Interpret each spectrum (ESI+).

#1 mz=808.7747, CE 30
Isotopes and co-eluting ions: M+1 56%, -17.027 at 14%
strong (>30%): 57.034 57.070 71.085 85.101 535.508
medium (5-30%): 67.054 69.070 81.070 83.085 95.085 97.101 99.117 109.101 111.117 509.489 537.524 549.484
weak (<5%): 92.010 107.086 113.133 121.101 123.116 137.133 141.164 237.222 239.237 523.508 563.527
Ion C51H102NO5+, likely [M+NH4]+ of C51H98O5; structure open. Estimated probability 0.98. It comes off at 26.8 min.
Annotated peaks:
- 57.034 = C3H5O+
- 57.070 = C4H9+
- 67.054 = C5H7+
- 69.070 = C5H9+
- 71.085 = C5H11+
- 81.070 = C6H9+
- 83.085 = C6H11+
- 85.101 = C6H13+
- 95.085 = C7H11+
- 97.101 = C7H13+
- 99.117 = C7H15+
- 109.101 = C8H13+
- 111.117 = C8H15+
- 535.508 = C35H67O3+
- 537.524 = C35H69O3+

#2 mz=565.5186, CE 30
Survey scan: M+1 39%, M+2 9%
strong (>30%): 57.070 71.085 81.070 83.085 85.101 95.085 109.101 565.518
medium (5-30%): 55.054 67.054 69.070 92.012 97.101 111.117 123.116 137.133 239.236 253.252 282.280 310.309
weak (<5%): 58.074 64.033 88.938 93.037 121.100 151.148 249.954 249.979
Composition C36H69O4+; not identified further. Estimated probability 0.93. It comes off at 26.8 min.
Annotated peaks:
- 55.054 = C4H7+
- 57.070 = C4H9+
- 67.054 = C5H7+
- 69.070 = C5H9+
- 71.085 = C5H11+
- 81.070 = C6H9+
- 83.085 = C6H11+
- 85.101 = C6H13+
- 95.085 = C7H11+
- 97.101 = C7H13+
- 109.101 = C8H13+
- 111.117 = C8H15+
- 123.116 = C9H15+
- 137.133 = C10H17+
- 151.148 = C11H19+
- 239.236 = C16H31O+
- 253.252 = C17H33O+
- 565.518 = precursor

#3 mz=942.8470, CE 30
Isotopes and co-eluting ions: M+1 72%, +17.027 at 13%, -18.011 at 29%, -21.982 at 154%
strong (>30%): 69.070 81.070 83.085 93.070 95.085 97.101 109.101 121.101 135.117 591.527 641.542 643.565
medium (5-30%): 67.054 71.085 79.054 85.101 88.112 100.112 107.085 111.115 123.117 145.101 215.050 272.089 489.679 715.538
Best ion formula, uncertain: C60H112NO6+. It comes off at 26.8 min.
Annotated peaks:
- 67.054 = C5H7+
- 69.070 = C5H9+
- 71.085 = C5H11+
- 79.054 = C6H7+
- 81.070 = C6H9+
- 83.085 = C6H11+
- 85.101 = C6H13+
- 93.070 = C7H9+
- 95.085 = C7H11+
- 97.101 = C7H13+
- 107.085 = C8H11+
- 109.101 = C8H13+
- 121.101 = C9H13+
- 123.117 = C9H15+
- 135.117 = C10H15+
- 145.101 = C11H13+
- 643.565 = C42H75O4+

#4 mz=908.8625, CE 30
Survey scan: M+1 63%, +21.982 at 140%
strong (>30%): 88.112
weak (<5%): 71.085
Composition C57H114NO6+; not identified further. Estimated probability 0.97. It comes off at 26.8 min.

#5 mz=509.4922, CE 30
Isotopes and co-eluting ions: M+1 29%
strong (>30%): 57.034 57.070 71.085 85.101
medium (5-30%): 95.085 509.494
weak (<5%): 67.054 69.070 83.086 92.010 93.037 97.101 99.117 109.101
Best ion formula, uncertain: C33H65O3+. Estimated probability 0.80. It comes off at 26.8 min.
Annotated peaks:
- 57.034 = C3H5O+
- 57.070 = C4H9+
- 71.085 = C5H11+
- 85.101 = C6H13+
- 95.085 = C7H11+
- 109.101 = C8H13+
- 509.494 = precursor

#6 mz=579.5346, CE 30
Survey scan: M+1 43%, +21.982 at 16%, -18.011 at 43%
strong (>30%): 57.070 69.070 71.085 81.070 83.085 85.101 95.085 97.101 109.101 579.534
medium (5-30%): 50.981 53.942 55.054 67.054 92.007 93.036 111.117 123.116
Composition C37H71O4+; not identified further. Estimated probability 1.00. It comes off at 26.8 min.
Annotated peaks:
- 55.054 = C4H7+
- 57.070 = C4H9+
- 67.054 = C5H7+
- 69.070 = C5H9+
- 71.085 = C5H11+
- 81.070 = C6H9+
- 83.085 = C6H11+
- 85.101 = C6H13+
- 95.085 = C7H11+
- 97.101 = C7H13+
- 109.101 = C8H13+
- 111.117 = C8H15+
- 123.116 = C9H15+
- 579.534 = precursor

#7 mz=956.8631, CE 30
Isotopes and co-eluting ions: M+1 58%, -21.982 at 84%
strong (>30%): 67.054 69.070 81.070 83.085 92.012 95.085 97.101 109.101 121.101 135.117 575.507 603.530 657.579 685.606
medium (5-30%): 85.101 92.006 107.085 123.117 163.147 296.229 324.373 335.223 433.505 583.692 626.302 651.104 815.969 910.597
triacylglycerol; TG 58:4; C61H110O6; [M+NH4]+. It comes off at 26.8 min.
Annotated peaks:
- 67.054 = C5H7+
- 69.070 = C5H9+
- 81.070 = C6H9+
- 83.085 = C6H11+
- 85.101 = C6H13+
- 95.085 = C7H11+
- 97.101 = C7H13+
- 107.085 = C8H11+
- 109.101 = C8H13+
- 121.101 = C9H13+
- 123.117 = C9H15+
- 135.117 = C10H15+
- 163.147 = C12H19+
- 335.223 = C23H29NO+•
- 657.579 = C43H77O4+

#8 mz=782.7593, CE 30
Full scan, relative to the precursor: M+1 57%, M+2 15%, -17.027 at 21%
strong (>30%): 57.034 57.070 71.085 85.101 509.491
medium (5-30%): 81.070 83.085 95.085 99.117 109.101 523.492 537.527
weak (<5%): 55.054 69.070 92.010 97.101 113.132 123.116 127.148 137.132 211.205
Ion C49H100NO5+, likely [M+NH4]+ of C49H96O5; structure open. Likely class: Glycerolipids. Estimated probability 0.94. It comes off at 26.9 min.
Annotated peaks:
- 57.034 = C3H5O+
- 57.070 = C4H9+
- 69.070 = C5H9+
- 71.085 = C5H11+
- 81.070 = C6H9+
- 83.085 = C6H11+
- 85.101 = C6H13+
- 95.085 = C7H11+
- 97.101 = C7H13+
- 99.117 = C7H15+
- 109.101 = C8H13+
- 123.116 = C9H15+
- 509.491 = C33H65O3+

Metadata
Organism or sample type: Mus musculus
Instrument: Thermo Q Exactive Orbitrap
Preparation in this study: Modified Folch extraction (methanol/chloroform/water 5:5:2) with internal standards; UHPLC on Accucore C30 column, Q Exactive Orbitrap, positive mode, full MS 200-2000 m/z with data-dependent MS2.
Time: 96 h
Material: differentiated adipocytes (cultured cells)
Strain: 3T3-L1
Dose: 100 uM
Genotype: wild type
Treatment: odd-chain fatty acid mix (FA 15:0, FA 17:0)
Dataset: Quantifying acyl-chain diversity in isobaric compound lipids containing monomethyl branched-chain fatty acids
